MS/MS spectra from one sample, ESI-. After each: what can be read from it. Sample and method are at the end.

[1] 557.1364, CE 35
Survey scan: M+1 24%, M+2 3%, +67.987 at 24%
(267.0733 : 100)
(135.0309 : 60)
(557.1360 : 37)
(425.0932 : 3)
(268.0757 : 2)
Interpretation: The ion is C20H22N8NaO10-. This ion alone may not settle the call. Estimated probability 0.97. Elutes at 3.9 min.
Peak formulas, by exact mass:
557.1360 precursor
267.0733 C10H11N4O5-
135.0309 C5H3N4O-

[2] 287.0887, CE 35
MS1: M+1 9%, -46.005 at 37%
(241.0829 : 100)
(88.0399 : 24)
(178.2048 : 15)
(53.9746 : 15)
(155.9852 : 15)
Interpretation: The ion is C11H15N2O7-. Estimated probability 0.99. Elutes at 4.6 min.
Peak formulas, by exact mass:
241.0829 C10H13N2O5-
88.0399 C3H6NO2-

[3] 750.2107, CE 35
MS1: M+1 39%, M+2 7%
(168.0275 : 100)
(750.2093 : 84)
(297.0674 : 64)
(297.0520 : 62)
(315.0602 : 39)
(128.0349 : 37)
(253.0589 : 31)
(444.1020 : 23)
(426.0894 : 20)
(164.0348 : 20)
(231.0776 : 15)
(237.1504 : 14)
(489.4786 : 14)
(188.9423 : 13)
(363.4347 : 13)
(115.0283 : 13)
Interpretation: Likely formula C30H35N9O13 ([M+Na-2H]-, ion C30H33N9NaO13-). Likely class: Carboxylic acids and derivatives. This ion alone may not settle the call. Estimated probability 0.91. Elutes at 5.3 min.
Peak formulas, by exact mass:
750.2093 precursor
237.1504 C15H20NNa-•
231.0776 C12H11N2O3-
164.0348 C8H6NO3-
128.0349 C5H6NO3-
115.0283 C5H4N2Na-

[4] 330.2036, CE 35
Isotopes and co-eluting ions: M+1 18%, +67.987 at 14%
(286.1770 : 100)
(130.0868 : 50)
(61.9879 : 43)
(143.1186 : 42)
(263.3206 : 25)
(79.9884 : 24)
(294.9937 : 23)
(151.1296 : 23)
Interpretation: The ion is C15H28N3O5-. Estimated probability 0.98. Elutes at 7.2 min.
Peak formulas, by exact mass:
286.1770 C13H24N3O4-
143.1186 C7H15N2O-
130.0868 C6H12NO2-

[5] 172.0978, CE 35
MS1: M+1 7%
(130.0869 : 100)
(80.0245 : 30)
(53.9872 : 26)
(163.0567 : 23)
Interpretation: Likely formula C8H15NO3 ([M-H]-, ion C8H14NO3-). Likely class: Carboxylic acids and derivatives. Estimated probability 0.92. Elutes at 7.3 min.
Peak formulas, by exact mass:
130.0869 C6H12NO2-
Chance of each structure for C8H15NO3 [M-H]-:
6-Acetamidohexanoic acid, CC(=O)NCCCCCC(=O)O, p=34%
N-acetyl-l-leucine, CC(=O)NC(CC(C)C)C(=O)O, p=6%
N-Acetyl-allo-isoleucine, CCC(C)C(NC(C)=O)C(=O)O, p=4%
something else, p=56%

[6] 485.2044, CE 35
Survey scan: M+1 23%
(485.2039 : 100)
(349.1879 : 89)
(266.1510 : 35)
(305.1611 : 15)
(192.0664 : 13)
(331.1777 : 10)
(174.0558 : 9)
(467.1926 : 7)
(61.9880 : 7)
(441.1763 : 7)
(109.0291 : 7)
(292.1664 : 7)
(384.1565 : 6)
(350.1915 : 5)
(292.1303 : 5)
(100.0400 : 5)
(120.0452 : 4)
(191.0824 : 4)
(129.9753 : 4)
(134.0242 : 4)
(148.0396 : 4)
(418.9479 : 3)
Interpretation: Likely formula C24H30N4O7 ([M-H]-, ion C24H29N4O7-). Likely class: Benzene and substituted derivatives. Estimated probability 0.98. Elutes at 8.1 min.
Peak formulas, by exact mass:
485.2039 precursor
467.1926 C24H27N4O6-
441.1763 C22H25N4O6-
384.1565 C20H22N3O5-
349.1879 C17H25N4O4-
331.1777 C17H23N4O3-
292.1664 C15H22N3O3-
292.1303 C14H18N3O4-
266.1510 C13H20N3O3-
192.0664 C10H10NO3-
191.0824 C10H11N2O2-
174.0558 C10H8NO2-
148.0396 C8H6NO2-
134.0242 C7H4NO2-
120.0452 C7H6NO-
109.0291 C6H5O2-
100.0400 C4H6NO2-
Chance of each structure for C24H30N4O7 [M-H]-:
CC1OC(c2cccc(O)c2O)=NC1C(=O)NCCCNCCCNC(=O)c1cccc(O)c1O (in silico), p=22%
CC1OC(c2ccc(O)c(O)c2)=NC1C(=O)NCCCNCCCNC(=O)c1cccc(O)c1O, p=5%
something else, p=73%

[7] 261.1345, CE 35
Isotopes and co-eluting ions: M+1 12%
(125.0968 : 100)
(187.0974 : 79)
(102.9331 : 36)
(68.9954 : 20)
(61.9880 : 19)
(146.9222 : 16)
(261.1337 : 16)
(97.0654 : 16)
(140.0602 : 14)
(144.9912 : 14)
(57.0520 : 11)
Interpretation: The ion is C12H21O6-. Likely class: Hydroxy acids and derivatives. Estimated probability 1.00. Elutes at 8.2 min.
Peak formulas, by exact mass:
261.1337 precursor
187.0974 C9H15O4-
125.0968 C8H13O-
97.0654 C6H9O-

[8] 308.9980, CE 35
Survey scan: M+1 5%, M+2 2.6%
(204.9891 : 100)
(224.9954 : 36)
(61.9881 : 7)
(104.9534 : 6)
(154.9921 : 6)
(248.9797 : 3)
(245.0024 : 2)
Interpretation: Likely formula C6H5F7O2 ([M-H+HCOONa]-, ion C7H5F7NaO4-). This ion alone may not settle the call. Estimated probability 0.91. Elutes at 8.4 min.
Peak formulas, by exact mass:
224.9954 C6H3F5NaO2-

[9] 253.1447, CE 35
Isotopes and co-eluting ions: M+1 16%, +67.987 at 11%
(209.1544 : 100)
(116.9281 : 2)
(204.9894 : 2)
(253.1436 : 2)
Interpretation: Likely formula C14H22O4 ([M-H]-, ion C14H21O4-). Estimated probability 0.98. Elutes at 9.3 min.
Peak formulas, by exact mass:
253.1436 precursor
209.1544 C13H21O2-
Chance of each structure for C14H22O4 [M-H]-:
C=C1C(=O)OC(CCCCCCCC)C1C(=O)O, p=30%
something else, p=70%

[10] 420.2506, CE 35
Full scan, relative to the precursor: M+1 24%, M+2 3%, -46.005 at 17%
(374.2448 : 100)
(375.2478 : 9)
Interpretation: The ion is C22H34N3O5-. Likely class: Benzene and substituted derivatives. Estimated probability 0.96. Elutes at 9.4 min.
Peak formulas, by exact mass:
374.2448 C21H32N3O3-

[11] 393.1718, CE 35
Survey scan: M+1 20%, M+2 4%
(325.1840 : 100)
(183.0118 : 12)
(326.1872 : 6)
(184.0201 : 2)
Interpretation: Likely formula C18H30O3S ([M-H+HCOONa]-, ion C19H30NaO5S-). This ion alone may not settle the call. Estimated probability 0.93. Elutes at 11.1 min.
Peak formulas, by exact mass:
325.1840 C18H29O3S-
183.0118 C8H7O3S-

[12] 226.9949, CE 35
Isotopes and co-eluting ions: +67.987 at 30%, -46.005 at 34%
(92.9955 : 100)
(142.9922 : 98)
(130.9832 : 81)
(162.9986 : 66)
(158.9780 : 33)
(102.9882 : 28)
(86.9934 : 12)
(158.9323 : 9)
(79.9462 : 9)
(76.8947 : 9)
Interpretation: The ion is C5H2F7O2-. Estimated probability 0.99. Elutes at 11.7 min.
Peak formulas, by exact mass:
162.9986 C4HF6-
142.9922 C4F5-
92.9955 C3F3-

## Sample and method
Organism or sample type: Vibrio cholerae
Acquired on: Thermo Fusion Orbitrap
Sample metadata: method: rp neg; material: bacterial cells; strain: N16961 background; factor: mutanat; sample source: Bacterial origin
Study: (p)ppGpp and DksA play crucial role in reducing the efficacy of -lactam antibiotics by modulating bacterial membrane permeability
